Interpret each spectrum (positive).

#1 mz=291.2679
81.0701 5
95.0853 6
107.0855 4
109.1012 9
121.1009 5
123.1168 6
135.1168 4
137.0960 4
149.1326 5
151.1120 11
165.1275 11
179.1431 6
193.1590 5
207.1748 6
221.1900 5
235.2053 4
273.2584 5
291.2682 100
Ion formula C20H35O+; adduct and structure open. Elutes at 704 s.
Peaks: 81.0701 = C6H9+ | 95.0853 = C7H11+ | 107.0855 = C8H11+ | 109.1012 = C8H13+ | 121.1009 = C9H13+ | 123.1168 = C9H15+ | 135.1168 = C10H15+ | 137.0960 = C9H13O+ | 149.1326 = C11H17+ | 151.1120 = C10H15O+ | 165.1275 = C11H17O+ | 179.1431 = C12H19O+ | 193.1590 = C13H21O+ loss of C7H14 | 207.1748 = C14H23O+ loss of C6H12 | 221.1900 = C15H25O+ loss of C5H10 | 235.2053 = C16H27O+ loss of C4H8 | 273.2584 = C20H33+ loss of H2O | 291.2682 = C20H35O+ precursor

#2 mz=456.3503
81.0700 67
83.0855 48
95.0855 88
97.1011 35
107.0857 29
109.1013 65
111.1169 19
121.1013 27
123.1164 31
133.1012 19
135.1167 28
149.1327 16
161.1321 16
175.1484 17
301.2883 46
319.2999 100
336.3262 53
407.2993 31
Tentative composition C26H50NO3S+. Elutes at 695 s.
Peaks: 81.0700 = C6H9+ | 83.0855 = C6H11+ | 95.0855 = C7H11+ | 97.1011 = C7H13+ | 107.0857 = C8H11+ | 109.1013 = C8H13+ | 111.1169 = C8H15+ | 121.1013 = C9H13+ | 123.1164 = C9H15+ | 133.1012 = C10H13+ | 135.1167 = C10H15+ | 149.1327 = C11H17+ | 161.1321 = C12H17+ | 175.1484 = C13H19+ | 301.2883 = C22H37+ | 319.2999 = C22H39O+ | 336.3262 = C22H42NO+ | 407.2993 = C25H43O2S+ loss of CH7NO

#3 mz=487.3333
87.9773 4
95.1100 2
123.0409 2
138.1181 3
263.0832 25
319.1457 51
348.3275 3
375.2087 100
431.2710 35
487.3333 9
C30H48O3P+; most likely C30H47O3P as [M+H]+. No structure assigned. Likely class: Benzene and substituted derivatives. Elutes at 733 s.
Peaks: 263.0832 = C14H16O3P+ | 319.1457 = C18H24O3P+ | 375.2087 = C22H32O3P+ | 431.2710 = C26H40O3P+ loss of C4H8 | 487.3333 = C30H48O3P+ precursor
Possible structures for C30H47O3P [M+H]+ (probability): CCP(=O)(Oc1ccc(C(C)(C)C)cc1C(C)(C)C)Oc1ccc(C(C)(C)C)cc1C(C)(C)C (in silico), p=8% | bis(2,4-ditert-butyl-6-methylphenyl) hydrogen phosphite, Cc1cc(C(C)(C)C)cc(C(C)(C)C)c1OP(O)Oc1c(C)cc(C(C)(C)C)cc1C(C)(C)C, p=6% | bis(2,4-ditert-butylphenyl) ethyl phosphite, CCOP(Oc1ccc(C(C)(C)C)cc1C(C)(C)C)Oc1ccc(C(C)(C)C)cc1C(C)(C)C, p=4% | bis(2,6-ditert-butyl-4-methylphenyl) hydrogen phosphite, Cc1cc(C(C)(C)C)c(OP(O)Oc2c(C(C)(C)C)cc(C)cc2C(C)(C)C)c(C(C)(C)C)c1, p=4% | none of these, p=78%

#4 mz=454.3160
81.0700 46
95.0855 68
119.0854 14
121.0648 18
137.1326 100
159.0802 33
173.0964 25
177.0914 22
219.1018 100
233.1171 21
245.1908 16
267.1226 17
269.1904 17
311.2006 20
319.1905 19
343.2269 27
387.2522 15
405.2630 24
C25H44NO6+; most likely C25H40O6 as [M+NH4]+. No structure assigned. Elutes at 676 s.
Peaks: 81.0700 = C6H9+ | 95.0855 = C7H11+ | 119.0854 = C9H11+ | 121.0648 = C8H9O+ | 137.1326 = C10H17+ | 159.0802 = C11H11O+ | 173.0964 = C12H13O+ | 177.0914 = C11H13O2+ | 219.1018 = C13H15O3+ | 233.1171 = C14H17O3+ | 245.1908 = C17H25O+ | 267.1226 = C14H19O5+ | 343.2269 = C22H31O3+ | 387.2522 = C24H35O4+ loss of CH9NO2 | 405.2630 = C24H37O5+ loss of CH7NO

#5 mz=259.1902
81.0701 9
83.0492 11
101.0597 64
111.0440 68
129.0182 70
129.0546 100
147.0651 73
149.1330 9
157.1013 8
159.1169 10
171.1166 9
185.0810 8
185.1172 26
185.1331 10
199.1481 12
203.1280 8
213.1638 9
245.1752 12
C14H27O4+; most likely C14H26O4 as [M+H]+. No structure assigned. Elutes at 630 s.
Peaks: 81.0701 = C6H9+ | 83.0492 = C5H7O+ | 101.0597 = C5H9O2+ | 111.0440 = C6H7O2+ | 129.0546 = C6H9O3+ | 147.0651 = C6H11O4+ | 149.1330 = C11H17+ | 157.1013 = C12H13+ | 159.1169 = C12H15+ | 171.1166 = C13H15+ loss of CH12O4 | 185.1172 = C10H17O3+ loss of C4H10O | 203.1280 = C10H19O4+ loss of C4H8 | 245.1752 = C13H25O4+ loss of CH2
Possible structures for C14H26O4 [M+H]+ (probability): Diisobutyl adipate, CC(C)COC(=O)CCCCC(=O)OCC(C)C, p=9% | dibutyladipate, CCCCOC(=O)CCCCC(=O)OCCCC, p=7% | none of these, p=84%

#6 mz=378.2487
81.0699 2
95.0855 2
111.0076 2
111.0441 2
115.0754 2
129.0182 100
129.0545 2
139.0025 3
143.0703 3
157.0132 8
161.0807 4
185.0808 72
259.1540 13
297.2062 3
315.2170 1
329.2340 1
Tributyl citrate, C18H32O7, [M+NH4]+, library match (level 2). SMILES CCCCOC(=O)CC(O)(CC(=O)OCCCC)C(=O)OCCCC. (Carboxylic acids and derivatives). Elutes at 631 s.
Peaks: 111.0076 = C5H3O3+ | 129.0182 = C5H5O4+ | 157.0132 = C6H5O5+ | 185.0808 = C9H13O4+ | 259.1540 = C13H23O5+

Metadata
Source given for the study: environmental samples
Acquired on: Q Exactive
Preparation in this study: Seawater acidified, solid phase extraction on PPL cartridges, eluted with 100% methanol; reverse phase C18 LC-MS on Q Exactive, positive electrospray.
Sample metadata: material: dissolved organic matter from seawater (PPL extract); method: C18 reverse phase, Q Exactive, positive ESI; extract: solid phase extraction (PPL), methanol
Study: Lab ETNP 2017 and 2018
Tags: DOM, marine metabolomes
